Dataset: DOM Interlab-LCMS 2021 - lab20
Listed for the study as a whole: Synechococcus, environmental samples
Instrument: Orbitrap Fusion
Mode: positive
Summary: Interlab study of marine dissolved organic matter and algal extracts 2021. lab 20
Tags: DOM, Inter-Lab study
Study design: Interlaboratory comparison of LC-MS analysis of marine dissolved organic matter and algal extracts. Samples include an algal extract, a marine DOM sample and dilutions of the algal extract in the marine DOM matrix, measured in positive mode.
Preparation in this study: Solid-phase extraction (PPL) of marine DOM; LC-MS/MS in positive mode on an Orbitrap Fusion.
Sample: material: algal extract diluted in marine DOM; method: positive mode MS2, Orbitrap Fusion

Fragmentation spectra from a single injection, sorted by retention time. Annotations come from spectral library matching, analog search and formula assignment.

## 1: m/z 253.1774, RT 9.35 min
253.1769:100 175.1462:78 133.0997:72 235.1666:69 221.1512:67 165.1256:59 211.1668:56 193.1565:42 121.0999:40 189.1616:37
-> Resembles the [M+H]+ spectrum of Terrecyclic Acid (C=C1C(=O)CC2C3CCC(C(=O)O)C12CC3(C)C, m/z 249.1485); the precursor differs by +H4. Ion C15H25O3+, neutral C15H24O3. Treat the relationship as a lead only.
Peak assignments: 253.1769 C15H25O3+ (precursor); 235.1666 C15H23O2+; 221.1512 C14H21O2+; 211.1668 C13H23O2+; 193.1565 C13H21O+; 189.1616 C14H21+; 175.1462 C13H19+; 165.1256 C11H17O+; 133.0997 C10H13+; 121.0999 C9H13+

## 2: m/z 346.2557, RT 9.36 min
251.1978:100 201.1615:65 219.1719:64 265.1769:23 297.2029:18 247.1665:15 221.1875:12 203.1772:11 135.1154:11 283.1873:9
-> Ion formula C18H36NO5+; adduct and structure open.
Peak assignments: 297.2029 C17H29O4+; 283.1873 C16H27O4+; 265.1769 C16H25O3+; 251.1978 C16H27O2+; 247.1665 C16H23O2+; 221.1875 C15H25O+; 219.1719 C15H23O+; 203.1772 C15H23+; 201.1615 C15H21+; 135.1154 C10H15+

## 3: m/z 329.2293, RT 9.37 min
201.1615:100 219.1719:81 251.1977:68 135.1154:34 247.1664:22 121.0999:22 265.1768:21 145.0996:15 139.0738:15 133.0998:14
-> C18H33O5+; most likely C18H32O5 as [M+H]+. No structure assigned.
Peak assignments: 265.1768 C16H25O3+; 251.1977 C16H27O2+; 247.1664 C16H23O2+; 219.1719 C15H23O+; 201.1615 C15H21+; 145.0996 C11H13+; 139.0738 C8H11O2+; 135.1154 C10H15+; 133.0998 C10H13+; 121.0999 C9H13+

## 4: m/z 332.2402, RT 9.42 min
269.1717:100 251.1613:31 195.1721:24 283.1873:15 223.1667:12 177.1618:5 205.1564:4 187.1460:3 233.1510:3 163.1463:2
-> C17H34NO5+; most likely C17H30O5 as [M+NH4]+. No structure assigned.
Peak assignments: 283.1873 C16H27O4+; 269.1717 C15H25O4+; 251.1613 C15H23O3+; 223.1667 C14H23O2+; 195.1721 C13H23O+; 177.1618 C13H21+

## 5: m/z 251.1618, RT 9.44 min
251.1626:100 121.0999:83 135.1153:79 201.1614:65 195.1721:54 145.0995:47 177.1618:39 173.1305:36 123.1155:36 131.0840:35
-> Ion formula C15H23O3+; adduct and structure open.
Peak assignments: 251.1626 C15H23O3+ (precursor); 195.1721 C13H23O+; 177.1618 C13H21+; 173.1305 C13H17+; 145.0995 C11H13+; 135.1153 C10H15+; 131.0840 C10H11+; 123.1155 C9H15+; 121.0999 C9H13+

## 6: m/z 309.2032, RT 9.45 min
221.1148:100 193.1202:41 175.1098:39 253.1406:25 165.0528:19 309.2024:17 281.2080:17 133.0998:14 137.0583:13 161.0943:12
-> Ion formula probably C18H29O4+.
Peak assignments: 309.2024 C18H29O4+ (precursor); 281.2080 C17H29O3+; 253.1406 C14H21O4+; 221.1148 C13H17O3+; 193.1202 C12H17O2+; 175.1098 C12H15O+; 165.0528 C9H9O3+; 161.0943 C11H13O+; 137.0583 C8H9O2+; 133.0998 C10H13+

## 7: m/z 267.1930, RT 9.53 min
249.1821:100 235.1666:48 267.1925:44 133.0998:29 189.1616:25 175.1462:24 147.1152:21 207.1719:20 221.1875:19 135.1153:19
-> Ion formula C16H27O3+; adduct and structure open. May be an in-source fragment.
Peak assignments: 267.1925 C16H27O3+ (precursor); 249.1821 C16H25O2+; 235.1666 C15H23O2+; 221.1875 C15H25O+; 207.1719 C14H23O+; 189.1616 C14H21+; 175.1462 C13H19+; 147.1152 C11H15+; 135.1153 C10H15+; 133.0998 C10H13+

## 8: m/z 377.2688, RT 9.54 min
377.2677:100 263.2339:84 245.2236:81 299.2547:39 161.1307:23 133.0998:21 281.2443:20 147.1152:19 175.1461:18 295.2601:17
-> Level 4: C20H40O4S | [M+H]+.
Peak assignments: 377.2677 C20H41O4S+ (precursor); 299.2547 C18H35O3+; 295.2601 C19H35O2+; 281.2443 C18H33O2+; 263.2339 C18H31O+; 245.2236 C18H29+; 175.1461 C13H19+; 161.1307 C12H17+; 147.1152 C11H15+; 133.0998 C10H13+

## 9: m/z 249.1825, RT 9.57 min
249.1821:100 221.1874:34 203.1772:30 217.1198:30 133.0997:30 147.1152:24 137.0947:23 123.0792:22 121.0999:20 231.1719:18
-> Ion formula C16H25O2+; adduct and structure open.
Peak assignments: 249.1821 C16H25O2+ (precursor); 231.1719 C16H23O+; 221.1874 C15H25O+; 203.1772 C15H23+; 147.1152 C11H15+; 137.0947 C9H13O+; 133.0997 C10H13+; 123.0792 C8H11O+; 121.0999 C9H13+

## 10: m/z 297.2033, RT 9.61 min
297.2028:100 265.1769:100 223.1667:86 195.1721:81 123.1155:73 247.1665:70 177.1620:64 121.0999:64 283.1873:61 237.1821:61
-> Ion formula C17H29O4+; adduct and structure open.
Peak assignments: 297.2028 C17H29O4+ (precursor); 283.1873 C16H27O4+; 265.1769 C16H25O3+; 247.1665 C16H23O2+; 237.1821 C15H25O2+; 223.1667 C14H23O2+; 195.1721 C13H23O+; 177.1620 C13H21+; 123.1155 C9H15+; 121.0999 C9H13+

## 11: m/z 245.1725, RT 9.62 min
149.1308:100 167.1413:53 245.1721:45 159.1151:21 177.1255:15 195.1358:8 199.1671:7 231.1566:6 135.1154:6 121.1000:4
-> Ion formula C13H25O4+; adduct and structure open.
Peak assignments: 245.1721 C13H25O4+ (precursor); 231.1566 C12H23O4+; 199.1671 C12H23O2+; 195.1358 C12H19O2+; 177.1255 C12H17O+; 167.1413 C11H19O+; 159.1151 C12H15+; 149.1308 C11H17+; 135.1154 C10H15+; 121.1000 C9H13+

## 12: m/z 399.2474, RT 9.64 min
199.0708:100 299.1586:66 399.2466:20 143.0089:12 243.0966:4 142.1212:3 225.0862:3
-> [M+H]+ of Tri(butoxyethyl)phosphate (C18H39O7P); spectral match. C(CCC)OCCOP(=O)(OCCOCCCC)OCCOCCCC The spectrum does not separate it from CCCCOC(C)OP(=O)(OC(C)OCCCC)OC(C)OCCCC. Compound class: Organic acids and derivatives > Organic phosphoric acids and derivatives.
Peak assignments: 399.2466 C18H40O7P+ (precursor); 299.1586 C12H28O6P+; 243.0966 C8H20O6P+; 225.0862 C8H18O5P+; 199.0708 C6H16O5P+; 143.0089 C2H8O5P+

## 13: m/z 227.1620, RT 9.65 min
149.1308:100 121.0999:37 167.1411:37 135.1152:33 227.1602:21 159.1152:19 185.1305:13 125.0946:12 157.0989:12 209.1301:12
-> Ion formula C13H23O3+; adduct and structure open.
Peak assignments: 227.1602 C13H23O3+ (precursor); 167.1411 C11H19O+; 159.1152 C12H15+; 157.0989 C12H13+; 149.1308 C11H17+; 135.1152 C10H15+; 125.0946 C8H13O+; 121.0999 C9H13+

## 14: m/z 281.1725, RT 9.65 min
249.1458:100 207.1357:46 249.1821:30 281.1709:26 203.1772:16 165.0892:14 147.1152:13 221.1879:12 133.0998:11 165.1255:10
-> Ion formula C16H25O4+; adduct and structure open.
Peak assignments: 281.1709 C16H25O4+ (precursor); 249.1458 C15H21O3+; 207.1357 C13H19O2+; 203.1772 C15H23+; 165.1255 C11H17O+; 165.0892 C10H13O2+; 147.1152 C11H15+; 133.0998 C10H13+

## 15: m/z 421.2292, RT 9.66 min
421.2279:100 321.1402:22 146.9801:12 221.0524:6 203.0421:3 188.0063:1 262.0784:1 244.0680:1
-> C18H39NaO7P+; most likely C18H39O7P as [M+Na]+. No structure assigned. Likely class: Organic phosphoric acids and derivatives.
Chance of each structure for C18H39O7P [M+Na]+: Tri(butoxyethyl)phosphate, CCCCOCCOP(=O)(OCCOCCCC)OCCOCCCC: 0.17; none of these: 0.83
Peak assignments: 421.2279 C18H39NaO7P+ (precursor); 321.1402 C12H27NaO6P+; 221.0524 C6H15NaO5P+; 203.0421 C6H13NaO4P+; 146.9801 C2H5NaO4P+

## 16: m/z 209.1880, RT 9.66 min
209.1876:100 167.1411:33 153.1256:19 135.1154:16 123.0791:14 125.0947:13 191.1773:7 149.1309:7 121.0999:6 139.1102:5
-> Ion formula C14H25O+; adduct and structure open.
Peak assignments: 209.1876 C14H25O+ (precursor); 191.1773 C14H23+; 167.1411 C11H19O+; 153.1256 C10H17O+; 149.1309 C11H17+; 139.1102 C9H15O+; 135.1154 C10H15+; 125.0947 C8H13O+; 123.0791 C8H11O+; 121.0999 C9H13+

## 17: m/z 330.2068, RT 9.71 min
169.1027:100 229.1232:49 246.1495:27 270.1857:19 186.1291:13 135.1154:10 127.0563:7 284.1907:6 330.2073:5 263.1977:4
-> C17H32NO3S+; most likely C17H31NO3S as [M+H]+. No structure assigned. Likely class: Carboxylic acids and derivatives.
Peak assignments: 330.2073 C17H32NO3S+ (precursor); 270.1857 C15H28NOS+; 263.1977 C17H27O2+; 246.1495 C12H24NO2S+; 229.1232 C12H21O2S+; 186.1291 C10H20NS+; 169.1027 C10H17S+; 135.1154 C10H15+; 127.0563 C7H11S+

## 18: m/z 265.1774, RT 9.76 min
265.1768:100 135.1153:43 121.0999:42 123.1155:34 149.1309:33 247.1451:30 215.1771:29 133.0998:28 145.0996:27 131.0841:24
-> Ion formula C16H25O3+; adduct and structure open.
Peak assignments: 265.1768 C16H25O3+ (precursor); 149.1309 C11H17+; 145.0996 C11H13+; 135.1153 C10H15+; 133.0998 C10H13+; 131.0841 C10H11+; 123.1155 C9H15+; 121.0999 C9H13+

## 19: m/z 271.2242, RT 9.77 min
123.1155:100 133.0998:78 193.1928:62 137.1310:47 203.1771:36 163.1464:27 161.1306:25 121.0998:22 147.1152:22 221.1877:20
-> C16H31O3+; most likely C16H30O3 as [M+H]+. No structure assigned.
Peak assignments: 221.1877 C15H25O+; 203.1771 C15H23+; 193.1928 C14H25+; 147.1152 C11H15+; 137.1310 C10H17+; 133.0998 C10H13+; 123.1155 C9H15+; 121.0998 C9H13+

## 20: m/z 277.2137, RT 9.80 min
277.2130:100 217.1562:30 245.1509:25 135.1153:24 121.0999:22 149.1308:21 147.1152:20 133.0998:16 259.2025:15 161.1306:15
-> Ion formula C18H29O2+; adduct and structure open.
Peak assignments: 277.2130 C18H29O2+ (precursor); 259.2025 C18H27O+; 217.1562 C15H21O+; 161.1306 C12H17+; 149.1308 C11H17+; 147.1152 C11H15+; 135.1153 C10H15+; 133.0998 C10H13+; 121.0999 C9H13+

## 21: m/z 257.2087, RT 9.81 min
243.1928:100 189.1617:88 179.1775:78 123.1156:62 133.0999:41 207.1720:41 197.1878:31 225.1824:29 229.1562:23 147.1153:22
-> C15H29O3+; most likely C15H28O3 as [M+H]+. No structure assigned.
Peak assignments: 243.1928 C14H27O3+; 225.1824 C14H25O2+; 207.1720 C14H23O+; 197.1878 C13H25O+; 189.1617 C14H21+; 179.1775 C13H23+; 133.0999 C10H13+; 123.1156 C9H15+

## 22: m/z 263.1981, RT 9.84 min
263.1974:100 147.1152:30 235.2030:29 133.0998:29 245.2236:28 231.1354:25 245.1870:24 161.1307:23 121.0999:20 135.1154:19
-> Ion formula C17H27O2+; adduct and structure open.
Peak assignments: 263.1974 C17H27O2+ (precursor); 245.1870 C17H25O+; 235.2030 C16H27O+; 161.1307 C12H17+; 147.1152 C11H15+; 135.1154 C10H15+; 133.0998 C10H13+; 121.0999 C9H13+

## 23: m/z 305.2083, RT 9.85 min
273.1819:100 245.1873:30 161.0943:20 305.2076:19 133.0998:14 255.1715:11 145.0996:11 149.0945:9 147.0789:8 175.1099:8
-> Ion formula C19H29O3+; adduct and structure open.
Peak assignments: 305.2076 C19H29O3+ (precursor); 273.1819 C18H25O2+; 255.1715 C18H23O+; 245.1873 C17H25O+; 175.1099 C12H15O+; 161.0943 C11H13O+; 149.0945 C10H13O+; 147.0789 C10H11O+; 145.0996 C11H13+; 133.0998 C10H13+

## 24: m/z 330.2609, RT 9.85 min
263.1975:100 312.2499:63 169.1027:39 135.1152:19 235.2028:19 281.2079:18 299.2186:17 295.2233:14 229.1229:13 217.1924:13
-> Ion formula C18H36NO4+; adduct and structure open.
Peak assignments: 312.2499 C18H34NO3+; 299.2186 C17H31O4+; 295.2233 C18H31O3+; 281.2079 C17H29O3+; 263.1975 C17H27O2+; 235.2028 C16H27O+; 217.1924 C16H25+; 135.1152 C10H15+

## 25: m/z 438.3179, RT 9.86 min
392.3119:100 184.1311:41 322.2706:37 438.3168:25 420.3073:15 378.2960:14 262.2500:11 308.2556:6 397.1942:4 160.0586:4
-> C25H44NO5+; most likely C25H43NO5 as [M+H]+. No structure assigned.
Peak assignments: 438.3168 C25H44NO5+ (precursor); 420.3073 C25H42NO4+; 392.3119 C24H42NO3+; 378.2960 C23H40NO3+; 322.2706 C20H36NO2+; 308.2556 C19H34NO2+; 262.2500 C18H32N+; 184.1311 C10H18NO2+

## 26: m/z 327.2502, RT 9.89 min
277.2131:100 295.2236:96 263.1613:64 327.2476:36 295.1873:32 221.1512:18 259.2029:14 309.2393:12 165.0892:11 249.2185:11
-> C19H35O4+; most likely C19H34O4 as [M+H]+. No structure assigned.
Peak assignments: 327.2476 C19H35O4+ (precursor); 309.2393 C19H33O3+; 295.2236 C18H31O3+; 277.2131 C18H29O2+; 259.2029 C18H27O+; 249.2185 C17H29O+; 165.0892 C10H13O2+

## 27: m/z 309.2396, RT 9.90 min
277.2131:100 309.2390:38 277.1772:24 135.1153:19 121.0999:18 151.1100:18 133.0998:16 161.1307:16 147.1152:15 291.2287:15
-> Ion formula C19H33O3+; adduct and structure open.
Peak assignments: 309.2390 C19H33O3+ (precursor); 291.2287 C19H31O2+; 277.2131 C18H29O2+; 161.1307 C12H17+; 151.1100 C10H15O+; 147.1152 C11H15+; 135.1153 C10H15+; 133.0998 C10H13+; 121.0999 C9H13+

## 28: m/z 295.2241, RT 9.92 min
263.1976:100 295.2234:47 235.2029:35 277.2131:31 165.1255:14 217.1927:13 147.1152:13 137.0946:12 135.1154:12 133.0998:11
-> Ion formula C18H31O3+; adduct and structure open.
Peak assignments: 295.2234 C18H31O3+ (precursor); 277.2131 C18H29O2+; 263.1976 C17H27O2+; 235.2029 C16H27O+; 217.1927 C16H25+; 165.1255 C11H17O+; 147.1152 C11H15+; 137.0946 C9H13O+; 135.1154 C10H15+; 133.0998 C10H13+

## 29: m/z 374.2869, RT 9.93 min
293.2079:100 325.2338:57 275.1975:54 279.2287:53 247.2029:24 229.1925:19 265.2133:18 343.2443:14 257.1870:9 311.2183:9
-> C20H40NO5+; most likely C20H36O5 as [M+NH4]+. No structure assigned.
Peak assignments: 343.2443 C19H35O5+; 325.2338 C19H33O4+; 311.2183 C18H31O4+; 293.2079 C18H29O3+; 279.2287 C18H31O2+; 275.1975 C18H27O2+; 265.2133 C17H29O2+; 257.1870 C18H25O+; 247.2029 C17H27O+; 229.1925 C17H25+

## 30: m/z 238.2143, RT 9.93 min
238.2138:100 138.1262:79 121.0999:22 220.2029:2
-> Ion formula C15H28NO+; adduct and structure open.
Peak assignments: 238.2138 C15H28NO+ (precursor); 138.1262 C9H16N+; 121.0999 C9H13+

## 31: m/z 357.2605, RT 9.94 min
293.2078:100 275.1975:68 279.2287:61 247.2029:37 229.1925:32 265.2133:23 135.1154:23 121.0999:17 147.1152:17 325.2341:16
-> C20H37O5+; most likely C20H36O5 as [M+H]+. No structure assigned.
Peak assignments: 325.2341 C19H33O4+; 293.2078 C18H29O3+; 279.2287 C18H31O2+; 275.1975 C18H27O2+; 265.2133 C17H29O2+; 247.2029 C17H27O+; 229.1925 C17H25+; 147.1152 C11H15+; 135.1154 C10H15+; 121.0999 C9H13+

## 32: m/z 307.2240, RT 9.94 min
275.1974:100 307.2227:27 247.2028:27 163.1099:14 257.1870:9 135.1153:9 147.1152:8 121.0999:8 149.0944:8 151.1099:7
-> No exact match. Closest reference: 8-[3-oxo-2-[(E)-pent-2-enyl]cyclopenten-1-yl]octanoic acid, CCC=CCC1=C(CCCCCCCC(=O)O)CCC1=O ([M+H]+ 293.2111), shifted by +14.0157 (+CH2). So [M+H]+ of C19H30O3. The link is tentative.
Peak assignments: 307.2227 C19H31O3+ (precursor); 275.1974 C18H27O2+; 257.1870 C18H25O+; 247.2028 C17H27O+; 163.1099 C11H15O+; 151.1099 C10H15O+; 149.0944 C10H13O+; 147.1152 C11H15+; 135.1153 C10H15+; 121.0999 C9H13+

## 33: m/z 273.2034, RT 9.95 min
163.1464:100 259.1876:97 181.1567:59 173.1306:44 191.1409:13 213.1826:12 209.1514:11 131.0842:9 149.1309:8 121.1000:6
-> C15H29O4+; most likely C15H28O4 as [M+H]+. No structure assigned. Likely class: Fatty Acyls.
Chance of each structure for C15H28O4 [M+H]+: Dimethyl brassylate, COC(=O)CCCCCCCCCCCC(=O)OC: 0.15; none of these: 0.85
Peak assignments: 259.1876 C14H27O4+; 213.1826 C13H25O2+; 209.1514 C13H21O2+; 191.1409 C13H19O+; 181.1567 C12H21O+; 173.1306 C13H17+; 163.1464 C12H19+; 149.1309 C11H17+; 131.0842 C10H11+; 121.1000 C9H13+

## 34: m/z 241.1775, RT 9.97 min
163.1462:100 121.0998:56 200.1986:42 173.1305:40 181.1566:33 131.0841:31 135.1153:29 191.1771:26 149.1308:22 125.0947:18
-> Ion formula C14H25O3+; adduct and structure open.
Peak assignments: 181.1566 C12H21O+; 173.1305 C13H17+; 163.1462 C12H19+; 149.1308 C11H17+; 135.1153 C10H15+; 131.0841 C10H11+; 125.0947 C8H13O+; 121.0998 C9H13+

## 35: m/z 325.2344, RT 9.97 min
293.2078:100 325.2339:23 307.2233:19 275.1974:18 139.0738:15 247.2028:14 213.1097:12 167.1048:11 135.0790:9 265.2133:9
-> Ion formula C19H33O4+; adduct and structure open.
Peak assignments: 325.2339 C19H33O4+ (precursor); 307.2233 C19H31O3+; 293.2078 C18H29O3+; 275.1974 C18H27O2+; 265.2133 C17H29O2+; 247.2028 C17H27O+; 213.1097 C11H17O4+; 167.1048 C10H15O2+; 139.0738 C8H11O2+; 135.0790 C9H11O+

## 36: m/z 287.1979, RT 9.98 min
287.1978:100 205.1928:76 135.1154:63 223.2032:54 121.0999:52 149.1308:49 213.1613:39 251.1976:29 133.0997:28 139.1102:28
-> Ion formula C19H27O2+; adduct and structure open.
Peak assignments: 287.1978 C19H27O2+ (precursor); 213.1613 C16H21+; 205.1928 C15H25+; 149.1308 C11H17+; 139.1102 C9H15O+; 135.1154 C10H15+; 133.0997 C10H13+; 121.0999 C9H13+

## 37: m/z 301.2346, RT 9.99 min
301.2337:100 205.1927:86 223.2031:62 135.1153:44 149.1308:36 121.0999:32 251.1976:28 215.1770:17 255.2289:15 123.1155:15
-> C17H33O4+; most likely C17H32O4 as [M+H]+. No structure assigned. Likely class: Fatty Acyls.
Chance of each structure for C17H32O4 [M+H]+: 16-methoxy-16-oxohexadecanoic acid, COC(=O)CCCCCCCCCCCCCCC(=O)O: 0.09; Heptadecanedioic acid, O=C(O)CCCCCCCCCCCCCCCC(=O)O: 0.05; none of these: 0.86
Peak assignments: 301.2337 C17H33O4+ (precursor); 255.2289 C16H31O2+; 251.1976 C16H27O2+; 223.2031 C15H27O+; 215.1770 C16H23+; 205.1927 C15H25+; 149.1308 C11H17+; 135.1153 C10H15+; 123.1155 C9H15+; 121.0999 C9H13+

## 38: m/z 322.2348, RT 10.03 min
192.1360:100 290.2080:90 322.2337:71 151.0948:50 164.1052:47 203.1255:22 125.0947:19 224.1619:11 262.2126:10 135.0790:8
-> C19H32NO3+; most likely C19H31NO3 as [M+H]+. No structure assigned. Likely class: Organooxygen compounds.
Peak assignments: 322.2337 C19H32NO3+ (precursor); 290.2080 C18H28NO2+; 224.1619 C13H22NO2+; 192.1360 C12H18NO+; 164.1052 C10H14NO+; 135.0790 C9H11O+; 125.0947 C8H13O+
